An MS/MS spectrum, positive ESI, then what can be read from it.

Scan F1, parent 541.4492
541.451 100 precursor
349.262 3 C24H33N2+
338.266 3
337.262 15 C23H33N2+
Annotation: Composition C38H57N2+; not identified further. Elutes at 939 s.
Ranked candidates for C38H56N2 [M+H]+: Sandacrabin A, CC(C)=CCCC(C)=CCCC(C)=CCn1c(C=C(C)CCC=C(C)CCC=C(C)C)nc2cc(C)c(C)cc21: 0.17; something else: 0.83

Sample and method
Organism or sample type: Sorangium cellulosum
MS platform: maXis 4G
This injection: extract: culture extract; strain: So ce38; method: SPL-MS2; medium: H medium
Title: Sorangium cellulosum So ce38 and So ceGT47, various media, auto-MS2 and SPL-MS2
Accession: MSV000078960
